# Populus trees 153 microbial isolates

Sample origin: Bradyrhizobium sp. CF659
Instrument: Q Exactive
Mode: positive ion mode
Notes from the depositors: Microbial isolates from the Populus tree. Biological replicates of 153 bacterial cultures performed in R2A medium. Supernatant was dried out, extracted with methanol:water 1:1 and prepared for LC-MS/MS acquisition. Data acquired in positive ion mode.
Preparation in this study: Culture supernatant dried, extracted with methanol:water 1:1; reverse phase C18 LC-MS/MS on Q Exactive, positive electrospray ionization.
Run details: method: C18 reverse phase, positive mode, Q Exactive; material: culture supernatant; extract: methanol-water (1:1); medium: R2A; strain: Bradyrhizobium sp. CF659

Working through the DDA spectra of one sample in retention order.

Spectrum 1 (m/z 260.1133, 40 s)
strong (>30%): 140.0707 [C7H10NO2+] 197.1286 260.1133 [precursor]
medium (5-30%): 103.0391 [C4H7O3+] 112.0758 [C6H10NO+] 115.0390 [C5H7O3+] 132.1021 [C6H14NO2+] 139.0391 [C7H7O3+] 144.0657 [C6H10NO3+] 146.0813 [C6H12NO3+] 156.1022 [C8H14NO2+] 168.0658 [C8H10NO3+] 168.1021 [C9H14NO2+] 186.0763 [C8H12NO4+] 189.0759 [C8H13O5+] 196.0970 [C10H14NO3+] 200.0919 [C9H14NO4+] 202.1075 [C9H16NO4+] 214.1440 242.1026 [C11H16NO5+] 243.1342
weak (<5%): 102.0551 129.0659 129.1024 130.0864 138.0551 141.0741 158.0814 [C7H12NO3+] 162.0586 167.0898 171.0654 174.0399 [C6H8NO5+] 214.1076 218.1026 [C9H16NO5+] 225.1235 242.1503
Result: Ion formula C11H18NO6+; adduct and structure open. Class: Carboxylic acids and derivatives. Estimated probability 1.00.

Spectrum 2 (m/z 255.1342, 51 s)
strong (>30%): 237.1236 [C12H17N2O3+] 255.1341 [precursor]
medium (5-30%): 191.9717 219.1131 [C12H15N2O2+]
weak (<5%): 110.0714 132.9583 135.0918 137.0963 139.0391 [C7H7O3+] 148.1122 [C10H14N+] 150.9688 156.0769 163.0867 [C9H11N2O+] 164.0707 166.0864 168.0659 175.1233 [C11H15N2+] 179.1068 [C11H15O2+] 181.0972 191.1180 [C11H15N2O+] 192.0657 [C10H10NO3+] 195.1129 [C10H15N2O2+] 208.0968 209.1286 [C11H17N2O2+] 209.9826 210.0763 [C10H12NO4+] 210.1491 214.9878 215.1392 220.1166 226.1551 238.0711 238.1272
Result: Likely formula C12H18N2O4 ([M+H]+, ion C12H19N2O4+). Estimated probability 0.95.

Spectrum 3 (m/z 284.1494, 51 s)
strong (>30%): 266.1390 [C14H20NO4+]
medium (5-30%): 105.0700 [C8H9+] 134.0965 [C9H12N+] 248.1284 [C14H18NO3+] 267.1425
weak (<5%): 110.0714 152.0569 166.0613 212.1184 238.0714 257.1400 268.1084 284.1496 [precursor]
Result: Likely formula C14H21NO5 ([M+H]+, ion C14H22NO5+). Estimated probability 0.97.
Structure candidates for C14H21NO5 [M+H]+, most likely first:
3,4,5,6-tetrahydroxy-2-(2-phenylethylamino)hexanal, O=CC(NCCc1ccccc1)C(O)C(O)C(O)CO, p=14%
OCC1OC(O)(CNCCc2ccccc2)C(O)C1O (in silico), p=5%
OC1COC(O)(CNCCc2ccccc2)C(O)C1O (in silico), p=5%
OCC1(O)OC(CNCCc2ccccc2)C(O)C1O, p=3%
something else, p=73%

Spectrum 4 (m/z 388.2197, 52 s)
strong (>30%): 175.1192 [C6H15N4O2+] 388.2197 [precursor]
medium (5-30%): 128.0820 [C5H10N3O+] 158.0928 [C6H12N3O2+] 211.1079 [C10H15N2O3+] 214.1077 [C10H16NO4+] 227.0794 [C10H13NO5+•] 254.1142 [C11H16N3O4+] 269.0901 [C12H15NO6+•] 271.1405 [C11H19N4O4+] 274.1881 [C11H24N5O3+] 276.1671 [C10H22N5O4+] 289.1512 [C11H21N4O5+]
weak (<5%): 112.0869 [C5H10N3+] 114.1028 [C5H12N3+] 115.0867 [C5H11N2O+] 116.0709 [C5H10NO2+] 129.1023 130.0865 143.0317 146.0926 [C5H12N3O2+] 168.1021 [C9H14NO2+] 176.1226 187.1079 [C8H15N2O3+] 202.0690 210.0529 212.0921 [C10H14NO4+] 236.1030 243.1349 [C11H19N2O4+] 257.1132 [C11H17N2O5+] 272.1725 [C11H22N5O3+] 273.1765 274.2112 291.1109 309.1217 371.1220
Result: Likely formula C16H29N5O6 ([M+H]+, ion C16H30N5O6+). Class: Carboxylic acids and derivatives. Estimated probability 0.91.

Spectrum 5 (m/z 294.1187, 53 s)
strong (>30%): 139.0391 [C7H7O3+] 230.1391 241.0710 [C11H13O6+] 258.1340 259.0816 [C11H15O7+] 276.1446
medium (5-30%): 132.1021 144.1021 156.0770 157.0498 [C7H9O4+] 167.0341 [C8H7O4+] 185.0447 [C8H9O5+] 197.0811 [C10H13O4+] 212.0920 [C10H14NO4+] 213.0760 [C10H13O5+] 219.1609 242.0743 247.1425 247.1558 248.1493 249.0850 260.0849 277.1476
weak (<5%): 110.0714 111.0442 120.0809 127.0391 129.1024 162.0915 163.0426 212.1284 230.1027 [C10H16NO5+] 250.0887 259.1371 269.1614 276.0892
Result: Ion formula C11H20NO8+; adduct and structure open. Estimated probability 0.99.

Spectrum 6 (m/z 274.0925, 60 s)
strong (>30%): 139.0391 [C7H7O3+] 144.0657 [C6H10NO3+] 164.0708 [C9H10NO2+] 210.0763 [C10H12NO4+] 214.0712 [C9H12NO5+]
medium (5-30%): 111.0442 [C6H7O2+] 113.0234 [C5H5O3+] 116.0707 [C5H10NO2+] 154.0865 [C8H12NO2+] 162.0763 [C6H12NO4+] 167.0341 [C8H7O4+] 168.0657 [C8H10NO3+] 175.1190 182.0813 [C9H12NO3+] 185.0447 [C8H9O5+] 186.0762 [C8H12NO4+] 192.0657 [C10H10NO3+] 200.0918 [C9H14NO4+] 202.1075 [C9H16NO4+] 211.0798 211.1444 228.0868 [C10H14NO5+] 231.0873 [C10H15O6+] 238.0713 [C11H12NO5+] 239.0554 [C11H11O6+] 256.0819 [C11H14NO6+]
weak (<5%): 129.1023 136.0759 140.0710 142.0864 145.0692 156.1021 211.0602 218.1024 228.1232 229.1186
Result: Likely formula C11H15NO7 ([M+H]+, ion C11H16NO7+). Class: Carboxylic acids and derivatives. Estimated probability 0.84.

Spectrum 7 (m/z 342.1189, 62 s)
strong (>30%): 210.0764 [C10H12NO4+]
medium (5-30%): 110.0714 136.0618 152.0710 [C8H10NO2+] 154.0864 [C8H12NO2+] 166.0865 [C9H12NO2+] 180.0656 [C9H10NO3+] 198.0763 [C9H12NO4+] 211.0794 250.0714 [C12H12NO5+] 262.1080 [C14H16NO4+] 278.0665 [C13H12NO6+] 280.1184 [C14H18NO5+] 284.1398 289.0488 296.0771 [C13H14NO7+] 301.0485 306.0610 306.0979 [C15H16NO6+] 314.1239 [C14H20NO7+] 324.0719 324.1083 [C15H18NO7+] 326.1606 342.1152 [precursor]
weak (<5%): 112.0871 116.0707 129.1022 138.0916 155.0818 168.1021 [C9H14NO2+] 181.9902 184.0609 185.0922 273.0530 279.0697 296.1135
Result: Ion formula probably C15H20NO8+. Estimated probability 0.81.

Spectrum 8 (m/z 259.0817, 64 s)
strong (>30%): 139.0391 [C7H7O3+] 167.0342 [C8H7O4+]
medium (5-30%): 111.0442 [C6H7O2+] 157.0499 [C7H9O4+] 185.0447 [C8H9O5+] 213.0762 [C10H13O5+] 259.0824 [precursor]
weak (<5%): 140.0424 195.0656 241.0725
Result: Formula only (level 4): ion C11H15O7+; adduct uncertain.

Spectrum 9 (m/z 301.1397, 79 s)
strong (>30%): 116.0708 [C5H10NO2+] 128.0708 [C6H10NO2+] 130.0865 [C6H12NO2+] 212.0920 [C10H14NO4+]
medium (5-30%): 129.1024 140.0707 [C7H10NO2+] 142.0864 [C7H12NO2+] 158.1178 [C8H16NO2+] 184.0971 [C9H14NO3+] 186.0764 [C8H12NO4+] 193.1340 [C11H17N2O+] 194.1179 [C11H16NO2+] 213.0956 229.1552 [C11H21N2O3+] 238.1078 [C12H16NO4+] 239.1396 [C12H19N2O3+] 254.1029 [C12H16NO5+] 255.1339 [C12H19N2O4+] 257.1500 [C12H21N2O4+] 283.1288 [C13H19N2O5+] 301.1408 [precursor]
weak (<5%): 110.0714 112.0759 123.0808 [C8H11O+] 128.1071 138.0915 141.1024 144.0658 168.0657 170.0815 173.1287 196.1332 211.1445 [C11H19N2O2+] 212.1279 254.1176 259.1292
Result: Likely formula C13H20N2O6 ([M+H]+, ion C13H21N2O6+). Estimated probability 0.85.

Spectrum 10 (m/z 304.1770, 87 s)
strong (>30%): 212.0920 245.1289 [C14H17N2O2+] 304.1773 [precursor]
medium (5-30%): 158.1181 [C8H16NO2+] 244.1449 [C14H18N3O+] 286.1292 287.1507 [C15H19N4O2+]
weak (<5%): 110.0715 [C5H8N3+] 111.1170 114.0553 [C5H8NO2+] 116.0707 [C5H10NO2+] 120.0808 129.1024 130.0865 132.1019 140.0708 144.0657 166.0866 171.0655 175.1194 184.0607 187.1444 [C9H19N2O2+] 189.0761 194.0813 195.0654 211.1081 213.0956 216.0869 216.1499 217.1339 [C13H17N2O+] 240.1234 241.0712 246.1323 252.1469 262.1275 262.1561
Result: Likely formula C15H21N5O2 ([M+H]+, ion C15H22N5O2+). Class: Carboxylic acids and derivatives. Estimated probability 0.90.
Structure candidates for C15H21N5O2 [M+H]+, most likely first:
N=C(N)NCCCC1NC(=O)C(Cc2ccccc2)NC1=O, p=43%
something else, p=57%

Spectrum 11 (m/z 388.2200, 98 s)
strong (>30%): 175.1193 [C6H15N4O2+] 388.2198 [precursor]
medium (5-30%): 168.1022 [C9H14NO2+] 211.1082 [C10H15N2O3+] 214.1078 [C10H16NO4+] 244.1184 [C11H18NO5+] 254.1139 [C11H16N3O4+] 271.1406 [C11H19N4O4+] 289.1511 [C11H21N4O5+]
weak (<5%): 110.0715 [C5H8N3+] 112.0871 [C5H10N3+] 114.0552 [C5H8NO2+] 115.0868 116.0709 [C5H10NO2+] 118.0866 129.1025 140.0821 [C6H10N3O+] 148.0607 158.0926 [C6H12N3O2+] 176.1227 180.1021 197.1284 212.0920 [C10H14NO4+] 224.0923 [C11H14NO4+] 225.1240 [C11H17N2O3+] 226.1189 [C10H16N3O3+] 227.1396 [C11H19N2O3+] 236.1035 243.1344 [C11H19N2O4+] 305.1501 324.1922 344.1823 353.1704 369.1661 370.1722 370.2097 [C16H28N5O5+]
Result: Likely formula C16H29N5O6 ([M+H]+, ion C16H30N5O6+). Class: Carboxylic acids and derivatives. Estimated probability 0.91.

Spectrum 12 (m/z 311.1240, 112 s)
strong (>30%): 100.0758 [C5H10NO+] 221.1289 [C12H17N2O2+] 224.0921 [C11H14NO4+] 267.1344 [C13H19N2O4+] 293.1136 [C14H17N2O5+] 311.1246 [precursor]
medium (5-30%): 124.0759 [C7H10NO+] 168.0658 [C8H10NO3+] 169.1338 180.1022 [C10H14NO2+] 196.0971 [C10H14NO3+] 197.1287 [C10H17N2O2+] 206.0815 [C11H12NO3+] 222.1322 225.0956 250.1079 [C13H16NO4+] 266.1027 [C13H16NO5+]
weak (<5%): 116.0707 129.1023 178.0867 206.1178 259.0817 268.1384 294.1172
Result: Likely formula C14H18N2O6 ([M+H]+, ion C14H19N2O6+). Estimated probability 0.92.

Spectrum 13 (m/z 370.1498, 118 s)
strong (>30%): 136.0759 [C8H10NO+] 144.0658 [C6H10NO3+] 200.0919 [C9H14NO4+] 218.1027 [C9H16NO5+] 232.0972 [C13H14NO3+] 246.0976 [C10H16NO6+] 352.1396 [C17H22NO7+]
medium (5-30%): 103.0391 [C4H7O3+] 107.0493 [C7H7O+] 115.0391 [C5H7O3+] 116.0708 [C5H10NO2+] 121.0650 [C8H9O+] 173.0811 [C8H13O4+] 189.0760 [C8H13O5+] 209.0811 [C11H13O4+] 219.1059 228.0870 [C10H14NO5+] 233.1007 238.1079 [C12H16NO4+] 250.1078 [C13H16NO4+] 256.0820 [C11H14NO6+] 258.0978 [C11H16NO6+] 260.0921 [C14H14NO4+] 278.1028 [C14H16NO5+] 306.1338 [C16H20NO5+] 325.1400 334.1290 [C17H20NO6+] 353.1428
weak (<5%): 114.1027 119.0494 [C8H7O+] 126.0552 [C6H8NO2+] 132.0657 [C5H10NO3+] 137.0793 165.0548 [C9H9O3+] 201.0953 221.0813 [C12H13O4+]
Result: Ion formula C17H24NO8+; adduct and structure open. Estimated probability 0.99.

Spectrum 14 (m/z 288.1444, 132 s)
strong (>30%): 168.1022 [C9H14NO2+] 192.1021 [C11H14NO2+] 288.1447 [precursor]
medium (5-30%): 103.0391 [C4H7O3+] 114.0552 [C5H8NO2+] 115.0391 [C5H7O3+] 169.1055 174.1128 [C8H16NO3+] 186.1127 [C9H16NO3+] 189.0760 [C8H13O5+] 196.0971 [C10H14NO3+] 214.1077 [C10H16NO4+]
weak (<5%): 118.0864 143.0705 146.0967 157.0862 171.0655 [C8H11O4+] 242.1391 270.1341 [C13H20NO5+]
Result: Ion formula C13H22NO6+; adduct and structure open. Estimated probability 0.96.

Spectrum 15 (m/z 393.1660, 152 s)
strong (>30%): 184.0971 [C9H14NO3+] 212.0920 [C10H14NO4+] 309.1813 [C16H25N2O4+] 375.1557 [C19H23N2O6+]
medium (5-30%): 116.0708 [C5H10NO2+] 136.0759 [C8H10NO+] 138.0916 [C8H12NO+] 166.0865 [C9H12NO2+] 182.1179 [C10H16NO2+] 196.0970 [C10H14NO3+] 210.1127 [C11H16NO3+] 213.0955 231.1708 273.1815 310.1848 311.0691 329.0800 339.1919 348.1243 357.2025 375.2121 376.1592
weak (<5%): 114.0916 115.0391 [C5H7O3+] 120.0810 [C8H10N+] 128.1072 [C7H14NO+] 150.0915 166.0538 170.0815 185.1004 189.0757 [C8H13O5+] 198.0766 200.1284 [C10H18NO3+] 215.1395 [C10H19N2O3+] 232.0974 [C13H14NO3+] 278.1022
Result: Likely formula C19H24N2O7 ([M+H]+, ion C19H25N2O7+). Class: Carboxylic acids and derivatives. Estimated probability 0.99.

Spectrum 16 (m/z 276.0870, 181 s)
strong (>30%): 107.0493 [C7H7O+] 212.0709 [C13H10NO2+] 230.0815 [C13H12NO3+]
medium (5-30%): 112.0394 [C5H6NO2+] 119.0493 [C8H7O+] 123.0442 [C7H7O2+] 135.0680 136.0759 [C8H10NO+] 156.1385 165.0549 [C9H9O3+] 170.0450 [C7H8NO4+] 184.1334 186.0916 [C12H12NO+] 202.0864 [C12H12NO2+] 214.0865 [C13H12NO2+] 231.0849 248.0921 [C13H14NO4+] 258.1704 276.0870 [precursor]
weak (<5%): 113.0234 114.0551 [C5H8NO2+] 124.0395 [C6H6NO2+] 136.0395 142.0500 147.0443 [C9H7O2+] 152.0344 [C7H6NO3+] 168.0294 174.0916 184.0759 [C12H10NO+] 188.0708 190.0500 203.0896 213.0737 258.0767
Result: Ion formula C14H14NO5+; adduct and structure open. Class: Carboxylic acids and derivatives. Estimated probability 1.00.

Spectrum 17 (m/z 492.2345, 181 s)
strong (>30%): 215.1394 [C10H19N2O3+] 279.1344 [C14H19N2O4+]
medium (5-30%): 136.0759 [C8H10NO+] 182.1178 [C10H16NO2+] 186.1127 [C9H16NO3+] 212.0921 [C10H14NO4+] 228.1234 [C11H18NO4+] 261.1450 [C11H21N2O5+] 280.1379 375.1558 [C19H23N2O6+]
weak (<5%): 110.0714 116.0707 120.0809 129.1023 132.1021 [C6H14NO2+] 168.1023 182.0814 200.1283 214.1075 [C10H16NO4+] 233.1293 246.1339 250.1075 376.1594
Result: Likely formula C24H33N3O8 ([M+H]+, ion C24H34N3O8+). Estimated probability 0.97.

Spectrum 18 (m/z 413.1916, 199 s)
strong (>30%): 116.0708 [C5H10NO2+] 252.1234 [C13H18NO4+] 270.1340 [C13H20NO5+] 298.1291 [C14H20NO6+] 367.1872 [C18H27N2O6+]
medium (5-30%): 120.0810 [C8H10N+] 186.0764 [C8H12NO4+] 211.1080 [C10H15N2O3+] 212.0920 [C10H14NO4+] 226.1079 [C11H16NO4+] 228.1231 [C11H18NO4+] 229.1549 [C11H21N2O3+] 236.0920 [C12H14NO4+] 253.1173 254.1026 [C12H16NO5+] 271.1374 274.1443 [C16H20NO3+] 275.1468 282.0978 [C13H16NO6+] 321.1814 [C17H25N2O4+] 325.1761 [C16H25N2O5+] 350.1596 [C18H24NO6+] 368.1906
weak (<5%): 132.1019 [C6H14NO2+] 140.0706 158.0814 [C7H12NO3+] 182.1176 185.0447 264.1233 276.1227 283.1288 299.1606 [C14H23N2O5+] 320.1498 324.1780 369.1666 372.1051
Result: Likely formula C19H28N2O8 ([M+H]+, ion C19H29N2O8+). Class: Carboxylic acids and derivatives. Estimated probability 0.87.
